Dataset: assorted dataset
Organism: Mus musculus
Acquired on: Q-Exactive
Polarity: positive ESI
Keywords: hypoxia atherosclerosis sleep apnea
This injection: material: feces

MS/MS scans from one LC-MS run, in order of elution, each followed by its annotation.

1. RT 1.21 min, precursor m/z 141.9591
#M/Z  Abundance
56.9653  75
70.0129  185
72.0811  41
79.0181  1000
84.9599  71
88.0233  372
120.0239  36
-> Unknown.

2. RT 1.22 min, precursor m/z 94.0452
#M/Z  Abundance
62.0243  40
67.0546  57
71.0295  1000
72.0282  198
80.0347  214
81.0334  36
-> No annotation.

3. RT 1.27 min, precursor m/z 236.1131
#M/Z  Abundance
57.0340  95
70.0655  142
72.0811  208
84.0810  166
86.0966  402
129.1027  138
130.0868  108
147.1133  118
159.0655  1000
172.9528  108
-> Composition C9H18NO6+; not identified further.
Fragment ions: 57.0340 C3H5O+ | 159.0655 C7H11O4+

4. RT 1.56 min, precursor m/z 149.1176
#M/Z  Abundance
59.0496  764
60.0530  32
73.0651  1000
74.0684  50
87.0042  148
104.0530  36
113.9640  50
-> Likely formula C7H16O3 ([M+H]+, ion C7H17O3+). Likely class: Organooxygen compounds.
Fragment ions: 59.0496 C3H7O+ | 73.0651 C4H9O+
Ranked candidates for C7H16O3 [M+H]+: 1-(1-methoxypropan-2-yloxy)propan-2-ol, COCC(C)OCC(C)O: 0.13 | 2-(2-methoxypropoxy)propan-1-ol, COC(C)COC(C)CO: 0.05 | not listed: 0.82

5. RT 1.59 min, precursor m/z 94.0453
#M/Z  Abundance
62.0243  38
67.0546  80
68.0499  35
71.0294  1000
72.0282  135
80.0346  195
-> No annotation.

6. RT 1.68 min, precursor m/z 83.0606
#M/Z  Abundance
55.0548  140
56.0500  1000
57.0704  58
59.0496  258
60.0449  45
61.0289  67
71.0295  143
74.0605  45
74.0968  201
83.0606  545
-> Likely formula C4H6N2 ([M+H]+, ion C4H7N2+).
Fragment ions: 56.0500 C3H6N+ | 83.0606 C4H7N2+ (precursor)
Ranked candidates for C4H6N2 [M+H]+: Fomepizole, Cc1cn[nH]c1: 0.31 | 4-methylimidazole, Cc1cnc[nH]1: 0.06 | not listed: 0.63

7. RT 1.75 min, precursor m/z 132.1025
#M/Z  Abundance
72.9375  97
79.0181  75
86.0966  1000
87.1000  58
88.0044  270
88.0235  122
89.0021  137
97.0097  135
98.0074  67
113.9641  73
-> Likely formula C6H13NO2 ([M+H]+, ion C6H14NO2+). Likely class: Carboxylic acids and derivatives.
Fragment ions: 86.0966 C5H12N+
Ranked candidates for C6H13NO2 [M+H]+: Leucine, CC(C)CC(N)C(=O)O: 0.13 | Isoleucine, CCC(C)C(N)C(=O)O: 0.06 | Norleucine, CCCCC(N)C(=O)O: 0.04 | not listed: 0.77

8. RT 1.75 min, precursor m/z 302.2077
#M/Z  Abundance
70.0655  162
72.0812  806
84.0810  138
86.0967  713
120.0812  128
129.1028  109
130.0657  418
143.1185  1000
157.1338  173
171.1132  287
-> Likely formula C14H27N3O4 ([M+H]+, ion C14H28N3O4+).
Fragment ions: 70.0655 C4H8N+ | 72.0812 C4H10N+ | 84.0810 C5H10N+ | 86.0967 C5H12N+ | 120.0812 C8H10N+ | 129.1028 C6H13N2O+ | 130.0657 C9H8N+ | 143.1185 C7H15N2O+ | 157.1338 C8H17N2O+ | 171.1132 C8H15N2O2+
Ranked candidates for C14H27N3O4 [M+H]+: Ala-Val-Ile, CCC(C)C(NC(=O)C(NC(=O)C(C)N)C(C)C)C(=O)O: 0.17 | Ala-Val-Leu, CC(C)CC(NC(=O)C(NC(=O)C(C)N)C(C)C)C(=O)O: 0.12 | not listed: 0.71

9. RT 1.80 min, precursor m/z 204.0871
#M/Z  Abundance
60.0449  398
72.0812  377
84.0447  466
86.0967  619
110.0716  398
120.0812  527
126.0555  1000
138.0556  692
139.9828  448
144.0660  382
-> Composition C8H14NO5+; not identified further.
Fragment ions: 60.0449 C2H6NO+ | 72.0812 C4H10N+ | 84.0447 C4H6NO+ | 86.0967 C5H12N+ | 126.0555 C6H8NO2+ | 138.0556 C7H8NO2+ | 144.0660 C6H10NO3+
Ranked candidates: N-acetylglucosamine, CC(=O)NC1C(O)OC(CO)C(O)C1O as [M+H-H2O]+: 0.07 | CC1=NC2C(O1)OC(CO)C(O)C2O as [M+H]+: 0.04 | N-Acetyl-D-Mannosamine, CC(=O)NC(C=O)C(O)C(O)C(O)CO as [M+H-H2O]+: 0.04 | not listed: 0.85

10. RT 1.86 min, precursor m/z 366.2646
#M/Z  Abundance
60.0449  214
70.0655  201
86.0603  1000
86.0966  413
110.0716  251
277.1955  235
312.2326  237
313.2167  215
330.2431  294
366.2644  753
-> Composition C21H36NO4+; not identified further.
Fragment ions: 60.0449 C2H6NO+ | 70.0655 C4H8N+ | 86.0603 C4H8NO+ | 86.0966 C5H12N+ | 277.1955 C21H25+ | 312.2326 C21H30NO+ | 313.2167 C21H29O2+ | 330.2431 C21H32NO2+ | 366.2644 C21H36NO4+ (precursor)

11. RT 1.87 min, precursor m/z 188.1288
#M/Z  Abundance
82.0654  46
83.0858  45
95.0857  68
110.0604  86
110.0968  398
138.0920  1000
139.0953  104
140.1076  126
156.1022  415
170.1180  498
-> Likely formula C9H17NO3 ([M+H]+, ion C9H18NO3+).
Fragment ions: 82.0654 C5H8N+ | 83.0858 C6H11+ | 95.0857 C7H11+ | 110.0604 C6H8NO+ | 110.0968 C7H12N+ | 138.0920 C8H12NO+ | 140.1076 C8H14NO+ | 156.1022 C8H14NO2+ | 170.1180 C9H16NO2+

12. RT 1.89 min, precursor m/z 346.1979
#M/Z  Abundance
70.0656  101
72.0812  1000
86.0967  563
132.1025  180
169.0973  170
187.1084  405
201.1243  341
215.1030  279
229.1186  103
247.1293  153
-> Likely formula C15H27N3O6 ([M+H]+, ion C15H28N3O6+). Likely class: Polypeptides.
Fragment ions: 70.0656 C4H8N+ | 72.0812 C4H10N+ | 86.0967 C5H12N+ | 132.1025 C6H14NO2+ | 169.0973 C8H13N2O2+ | 187.1084 C8H15N2O3+ | 201.1243 C9H17N2O3+ | 215.1030 C9H15N2O4+ | 229.1186 C10H17N2O4+ | 247.1293 C10H19N2O5+
Ranked candidates for C15H27N3O6 [M+H]+: Val-Asp-Ile, CCC(C)C(NC(=O)C(CC(=O)O)NC(=O)C(N)C(C)C)C(=O)O: 0.09 | Val-Asp-Leu, CC(C)CC(NC(=O)C(CC(=O)O)NC(=O)C(N)C(C)C)C(=O)O: 0.07 | not listed: 0.84

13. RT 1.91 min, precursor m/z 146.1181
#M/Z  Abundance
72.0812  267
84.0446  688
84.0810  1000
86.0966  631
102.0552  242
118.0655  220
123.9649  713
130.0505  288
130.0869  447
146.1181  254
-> Composition C7H16NO2+; not identified further.
Fragment ions: 72.0812 C4H10N+ | 84.0446 C4H6NO+ | 84.0810 C5H10N+ | 86.0966 C5H12N+ | 102.0552 C4H8NO2+ | 130.0869 C6H12NO2+ | 146.1181 C7H16NO2+ (precursor)

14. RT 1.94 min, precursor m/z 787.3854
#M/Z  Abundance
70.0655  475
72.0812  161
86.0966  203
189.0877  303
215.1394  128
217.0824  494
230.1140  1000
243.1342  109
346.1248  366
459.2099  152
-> Likely formula C33H54N8O14 ([M+H]+, ion C33H55N8O14+).
Fragment ions: 70.0655 C4H8N+ | 72.0812 C4H10N+ | 86.0966 C5H12N+ | 189.0877 C7H13N2O4+ | 215.1394 C10H19N2O3+ | 217.0824 C8H13N2O5+ | 230.1140 C9H16N3O4+ | 243.1342 C11H19N2O4+
Ranked candidates for C33H54N8O14 [M+H]+: CCC(C)C(NC(=O)C(CCC(=O)O)NC(=O)C(CCC(=O)O)NC(=O)C(N)CO)C(=O)NC(C(=O)N1CCCC1C(=O)NC(CC(N)=O)C(=O)O)C(C)C (in silico): 0.11 | not listed: 0.89

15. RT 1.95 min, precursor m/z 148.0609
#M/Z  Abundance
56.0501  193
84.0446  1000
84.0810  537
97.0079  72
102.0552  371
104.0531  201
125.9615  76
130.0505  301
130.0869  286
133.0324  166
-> glutamic acid, NC(CCC(=O)O)C(=O)O; C5H9NO4, [M+H]+. No standard was run. Likely class: Carboxylic acids and derivatives.
Fragment ions: 56.0501 C3H6N+ | 84.0446 C4H6NO+ | 102.0552 C4H8NO2+ | 130.0505 C5H8NO3+
Ranked candidates for C5H9NO4 [M+H]+: glutamic acid, NC(CCC(=O)O)C(=O)O: 0.96 | not listed: 0.04

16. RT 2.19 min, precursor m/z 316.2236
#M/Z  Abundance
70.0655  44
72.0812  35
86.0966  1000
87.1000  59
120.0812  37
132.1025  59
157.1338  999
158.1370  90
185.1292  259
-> Likely formula C15H29N3O4 ([M+H]+, ion C15H30N3O4+).
Fragment ions: 70.0655 C4H8N+ | 86.0966 C5H12N+ | 132.1025 C6H14NO2+ | 157.1338 C8H17N2O+ | 185.1292 C9H17N2O2+
Ranked candidates for C15H29N3O4 [M+H]+: Ala-Ile-Ile, CCC(C)C(NC(=O)C(NC(=O)C(C)N)C(C)CC)C(=O)O: 0.08 | Ala-Ile-Leu, CCC(C)C(NC(=O)C(C)N)C(=O)NC(CC(C)C)C(=O)O: 0.06 | Ala-Leu-Ile, CCC(C)C(NC(=O)C(CC(C)C)NC(=O)C(C)N)C(=O)O: 0.05 | Ala-Leu-Leu, CC(C)CC(NC(=O)C(CC(C)C)NC(=O)C(C)N)C(=O)O: 0.03 | not listed: 0.78

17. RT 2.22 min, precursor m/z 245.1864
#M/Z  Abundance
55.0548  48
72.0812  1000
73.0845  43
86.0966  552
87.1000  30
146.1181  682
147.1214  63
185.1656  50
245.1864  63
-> Likely formula C12H24N2O3 ([M+H]+, ion C12H25N2O3+).
Fragment ions: 55.0548 C4H7+ | 72.0812 C4H10N+ | 86.0966 C5H12N+ | 146.1181 C7H16NO2+ | 185.1656 C10H21N2O+ | 245.1864 C12H25N2O3+ (precursor)

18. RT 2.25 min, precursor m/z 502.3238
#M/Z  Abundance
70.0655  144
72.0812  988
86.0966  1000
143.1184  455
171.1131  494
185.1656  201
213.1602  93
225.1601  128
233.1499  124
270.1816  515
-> Likely formula C23H43N5O7 ([M+H]+, ion C23H44N5O7+). Likely class: Carboxylic acids and derivatives.
Fragment ions: 70.0655 C4H8N+ | 72.0812 C4H10N+ | 86.0966 C5H12N+ | 143.1184 C7H15N2O+ | 171.1131 C8H15N2O2+ | 185.1656 C10H21N2O+ | 213.1602 C11H21N2O2+ | 225.1601 C12H21N2O2+ | 233.1499 C10H21N2O4+ | 270.1816 C13H24N3O3+

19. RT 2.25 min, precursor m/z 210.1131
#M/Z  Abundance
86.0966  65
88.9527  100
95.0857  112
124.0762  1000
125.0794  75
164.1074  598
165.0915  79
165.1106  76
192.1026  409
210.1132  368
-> Likely formula C11H15NO3 ([M+H]+, ion C11H16NO3+).
Fragment ions: 86.0966 C5H12N+ | 95.0857 C7H11+ | 124.0762 C7H10NO+ | 164.1074 C10H14NO+ | 165.0915 C10H13O2+ | 192.1026 C11H14NO2+ | 210.1132 C11H16NO3+ (precursor)

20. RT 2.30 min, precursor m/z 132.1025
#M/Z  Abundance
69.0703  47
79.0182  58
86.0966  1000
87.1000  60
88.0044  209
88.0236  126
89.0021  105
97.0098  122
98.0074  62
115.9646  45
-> Likely formula C6H13NO2 ([M+H]+, ion C6H14NO2+). Likely class: Carboxylic acids and derivatives.
Fragment ions: 69.0703 C5H9+ | 86.0966 C5H12N+
Ranked candidates for C6H13NO2 [M+H]+: Leucine, CC(C)CC(N)C(=O)O: 0.13 | Isoleucine, CCC(C)C(N)C(=O)O: 0.06 | Norleucine, CCCCC(N)C(=O)O: 0.04 | not listed: 0.77

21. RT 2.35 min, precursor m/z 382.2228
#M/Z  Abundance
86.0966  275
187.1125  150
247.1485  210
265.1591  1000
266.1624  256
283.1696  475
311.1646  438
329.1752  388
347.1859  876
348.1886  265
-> Composition C20H32NO6+; not identified further.
Fragment ions: 187.1125 C13H15O+ | 247.1485 C19H19+ | 265.1591 C19H21O+ | 283.1696 C19H23O2+ | 311.1646 C20H23O3+ | 329.1752 C20H25O4+ | 347.1859 C20H27O5+

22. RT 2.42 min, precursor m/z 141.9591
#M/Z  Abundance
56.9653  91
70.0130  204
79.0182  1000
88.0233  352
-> No confident match or formula.

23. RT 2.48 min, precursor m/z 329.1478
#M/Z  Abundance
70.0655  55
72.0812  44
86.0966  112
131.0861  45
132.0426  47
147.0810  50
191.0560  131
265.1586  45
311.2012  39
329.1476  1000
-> Composition C16H22N2NaO4+; not identified further. This ion alone may not settle the call.
Fragment ions: 70.0655 C4H8N+ | 72.0812 C4H10N+ | 86.0966 C5H12N+ | 131.0861 C10H11+ | 132.0426 C6H7NNaO+ | 147.0810 C10H11O+ | 191.0560 C8H10NNaO3+• | 329.1476 C16H22N2NaO4+ (precursor)

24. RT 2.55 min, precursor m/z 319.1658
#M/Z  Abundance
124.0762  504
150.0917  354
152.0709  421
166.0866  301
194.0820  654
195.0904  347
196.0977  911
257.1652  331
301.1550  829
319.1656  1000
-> Composition C17H23N2O4+; not identified further.
Fragment ions: 124.0762 C7H10NO+ | 150.0917 C9H12NO+ | 152.0709 C8H10NO2+ | 166.0866 C9H12NO2+ | 194.0820 C10H12NO3+ | 195.0904 C10H13NO3+• | 196.0977 C10H14NO3+ | 257.1652 C16H21N2O+ | 301.1550 C17H21N2O3+ | 319.1656 C17H23N2O4+ (precursor)

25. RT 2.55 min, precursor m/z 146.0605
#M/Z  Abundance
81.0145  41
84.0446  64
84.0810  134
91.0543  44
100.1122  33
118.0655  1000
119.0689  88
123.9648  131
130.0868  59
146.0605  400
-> Composition C9H8NO+; not identified further. Likely class: Indoles and derivatives.
Fragment ions: 91.0543 C7H7+ | 118.0655 C8H8N+ | 146.0605 C9H8NO+ (precursor)

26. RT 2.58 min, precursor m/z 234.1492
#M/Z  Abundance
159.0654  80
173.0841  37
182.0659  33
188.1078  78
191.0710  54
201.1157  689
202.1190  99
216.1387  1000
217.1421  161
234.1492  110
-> Composition C14H20NO2+; not identified further. Likely class: Indoles and derivatives.
Fragment ions: 188.1078 C12H14NO+ | 201.1157 C13H15NO+• | 216.1387 C14H18NO+ | 234.1492 C14H20NO2+ (precursor)

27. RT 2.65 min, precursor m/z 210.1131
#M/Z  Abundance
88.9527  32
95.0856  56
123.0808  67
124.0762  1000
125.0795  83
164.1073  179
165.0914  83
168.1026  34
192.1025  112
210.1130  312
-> Likely formula C11H15NO3 ([M+H]+, ion C11H16NO3+).
Fragment ions: 95.0856 C7H11+ | 123.0808 C8H11O+ | 124.0762 C7H10NO+ | 164.1073 C10H14NO+ | 165.0914 C10H13O2+ | 192.1025 C11H14NO2+ | 210.1130 C11H16NO3+ (precursor)

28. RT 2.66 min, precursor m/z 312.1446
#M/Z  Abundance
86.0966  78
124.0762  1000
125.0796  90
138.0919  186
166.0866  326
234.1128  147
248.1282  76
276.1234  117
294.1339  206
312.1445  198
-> Composition C15H22NO6+; not identified further.
Fragment ions: 86.0966 C5H12N+ | 124.0762 C7H10NO+ | 138.0919 C8H12NO+ | 166.0866 C9H12NO2+ | 234.1128 C13H16NO3+ | 248.1282 C14H18NO3+ | 276.1234 C15H18NO4+ | 294.1339 C15H20NO5+ | 312.1445 C15H22NO6+ (precursor)

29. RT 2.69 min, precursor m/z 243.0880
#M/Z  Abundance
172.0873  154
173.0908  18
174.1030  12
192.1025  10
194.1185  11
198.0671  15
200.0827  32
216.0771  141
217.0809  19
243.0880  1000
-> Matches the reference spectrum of lumichrome. Formula C12H10N4O2, ion [M+H]+, structure c12cc(C)c(C)cc1nc1c(=O)[nH]c(=O)[nH]c1n2. (Organoheterocyclic compounds / Pteridines and derivatives).
Fragment ions: 172.0873 C10H10N3+ | 198.0671 C11H8N3O+ | 200.0827 C11H10N3O+ | 216.0771 C11H10N3O2+ | 243.0880 C12H11N4O2+ (precursor)

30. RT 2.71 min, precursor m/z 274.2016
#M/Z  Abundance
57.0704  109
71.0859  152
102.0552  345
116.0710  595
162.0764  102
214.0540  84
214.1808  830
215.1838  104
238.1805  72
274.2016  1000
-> Likely formula C14H27NO4 ([M+H]+, ion C14H28NO4+). Likely class: Carboxylic acids and derivatives.
Fragment ions: 57.0704 C4H9+ | 71.0859 C5H11+ | 102.0552 C4H8NO2+ | 116.0710 C5H10NO2+ | 162.0764 C6H12NO4+ | 214.1808 C12H24NO2+ | 238.1805 C14H24NO2+ | 274.2016 C14H28NO4+ (precursor)

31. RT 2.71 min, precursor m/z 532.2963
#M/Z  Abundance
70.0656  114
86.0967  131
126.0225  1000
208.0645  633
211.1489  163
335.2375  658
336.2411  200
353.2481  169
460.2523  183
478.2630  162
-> Likely formula C26H45NO8S ([M+H]+, ion C26H46NO8S+). Likely class: Steroids and steroid derivatives.
Fragment ions: 70.0656 C4H8N+ | 86.0967 C5H12N+ | 126.0225 C2H8NO3S+ | 208.0645 C7H14NO4S+ | 211.1489 C16H19+ | 335.2375 C24H31O+ | 353.2481 C24H33O2+ | 460.2523 C26H38NO4S+ | 478.2630 C26H40NO5S+
Ranked candidates for C26H45NO8S [M+H]+: CC(CCC(=O)NCCS(=O)(=O)O)C1CCC2(O)C3C(O)CC4CC(O)CC(O)C4(C)C3CCC12C: 0.04 | CC(CCC(=O)NCCS(=O)(=O)O)C1CCC2C3C(O)C(O)C4CC(O)CCC4(C)C3CC(O)C12C (in silico): 0.03 | CC(CCC(=O)NCCS(=O)(=O)O)C1C(O)CC2C3C(O)C(O)C4CC(O)CCC4(C)C3CCC21C (in silico): 0.03 | not listed: 0.90

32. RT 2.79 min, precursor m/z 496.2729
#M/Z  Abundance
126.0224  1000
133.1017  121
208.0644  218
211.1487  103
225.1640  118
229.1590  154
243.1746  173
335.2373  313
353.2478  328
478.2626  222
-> Likely formula C26H41NO6S ([M+H]+, ion C26H42NO6S+). Likely class: Steroids and steroid derivatives.
Fragment ions: 126.0224 C2H8NO3S+ | 133.1017 C10H13+ | 208.0644 C7H14NO4S+ | 211.1487 C16H19+ | 225.1640 C17H21+ | 229.1590 C16H21O+ | 243.1746 C17H23O+ | 335.2373 C24H31O+ | 353.2478 C24H33O2+ | 478.2626 C26H40NO5S+
Ranked candidates for C26H41NO6S [M+H]+: CC(CCC(=O)NCCS(=O)(=O)O)C1CCC2C3CCC4CC(=O)CCC4(C)C3=CC(O)C12C (in silico): 0.12 | CC(CCC(=O)NCCS(=O)(=O)O)C1CCC2C3CC(O)C4=CC(=O)CCC4(C)C3CCC12C (in silico): 0.04 | not listed: 0.84

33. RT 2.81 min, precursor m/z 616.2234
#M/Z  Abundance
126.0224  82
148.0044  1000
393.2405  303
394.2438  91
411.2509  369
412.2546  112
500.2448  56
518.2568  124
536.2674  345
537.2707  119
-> Likely formula C26H43NO10S2 ([M+Na]+, ion C26H43NNaO10S2+). Likely class: Steroids and steroid derivatives.
Fragment ions: 126.0224 C2H8NO3S+ | 148.0044 C2H7NNaO3S+ | 411.2509 C24H36NaO4+ | 518.2568 C26H41NNaO6S+ | 536.2674 C26H43NNaO7S+
Ranked candidates for C26H43NO10S2 [M+Na]+: CC(CCC(=O)NCCS(=O)(=O)O)C1CCC2C3C(=O)CC4CC(OS(=O)(=O)O)CCC4(C)C3CC(O)C12C (in silico): 0.07 | CC(CCC(=O)NCCS(=O)(=O)O)C1CCC2C3C(OS(=O)(=O)O)CC4CC(=O)CCC4(C)C3CC(O)C12C (in silico): 0.04 | not listed: 0.89

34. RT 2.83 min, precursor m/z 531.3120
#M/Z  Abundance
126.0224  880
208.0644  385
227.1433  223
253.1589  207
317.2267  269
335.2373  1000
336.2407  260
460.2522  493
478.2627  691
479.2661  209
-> Likely formula C26H43NO7S ([M+NH4]+, ion C26H47N2O7S+). Likely class: Steroids and steroid derivatives.
Fragment ions: 126.0224 C2H8NO3S+ | 208.0644 C7H14NO4S+ | 227.1433 C16H19O+ | 460.2522 C26H38NO4S+ | 478.2627 C26H40NO5S+
Ranked candidates for C26H43NO7S [M+NH4]+: 7-oxo-taurodeoxycholate, CC(CCC(=O)NCCS(=O)(=O)O)C1CCC2C3C(=O)CC4CC(O)CCC4(C)C3CC(O)C12C: 0.44 | not listed: 0.56

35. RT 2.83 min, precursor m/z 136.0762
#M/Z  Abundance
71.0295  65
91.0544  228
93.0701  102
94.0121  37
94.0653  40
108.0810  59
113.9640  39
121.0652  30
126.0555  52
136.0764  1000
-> Composition C8H10NO+; not identified further.
Fragment ions: 91.0544 C7H7+ | 93.0701 C7H9+ | 94.0653 C6H8N+ | 108.0810 C7H10N+ | 136.0764 C8H10NO+ (precursor)

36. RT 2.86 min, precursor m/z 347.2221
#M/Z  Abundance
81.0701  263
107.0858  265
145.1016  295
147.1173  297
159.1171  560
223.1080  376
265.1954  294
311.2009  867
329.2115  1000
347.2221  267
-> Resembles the [M+H]+ spectrum of Digitoxigenin (CC12CCC(O)CC1CCC1C2CCC2(C)C(C3=CC(=O)OC3)CCC12O, m/z 375.2530); the precursor differs by -C2H4. So [M+H]+ of C21H30O4. The link is tentative.
Fragment ions: 81.0701 C6H9+ | 107.0858 C8H11+ | 145.1016 C11H13+ | 147.1173 C11H15+ | 159.1171 C12H15+ | 265.1954 C20H25+ | 311.2009 C21H27O2+ | 329.2115 C21H29O3+ | 347.2221 C21H31O4+ (precursor)

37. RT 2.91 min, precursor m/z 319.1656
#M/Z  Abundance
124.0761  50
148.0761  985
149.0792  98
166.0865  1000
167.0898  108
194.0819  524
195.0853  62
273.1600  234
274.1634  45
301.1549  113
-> Composition C17H23N2O4+; not identified further.
Fragment ions: 124.0761 C7H10NO+ | 148.0761 C9H10NO+ | 166.0865 C9H12NO2+ | 194.0819 C10H12NO3+ | 273.1600 C16H21N2O2+ | 301.1549 C17H21N2O3+

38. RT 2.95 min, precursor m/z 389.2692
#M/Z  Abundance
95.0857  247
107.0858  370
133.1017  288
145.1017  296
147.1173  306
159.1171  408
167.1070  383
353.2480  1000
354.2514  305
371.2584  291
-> Composition C24H37O4+; not identified further. Likely class: Steroids and steroid derivatives.
Fragment ions: 95.0857 C7H11+ | 107.0858 C8H11+ | 133.1017 C10H13+ | 145.1017 C11H13+ | 147.1173 C11H15+ | 159.1171 C12H15+ | 167.1070 C10H15O2+ | 353.2480 C24H33O2+ | 371.2584 C24H35O3+
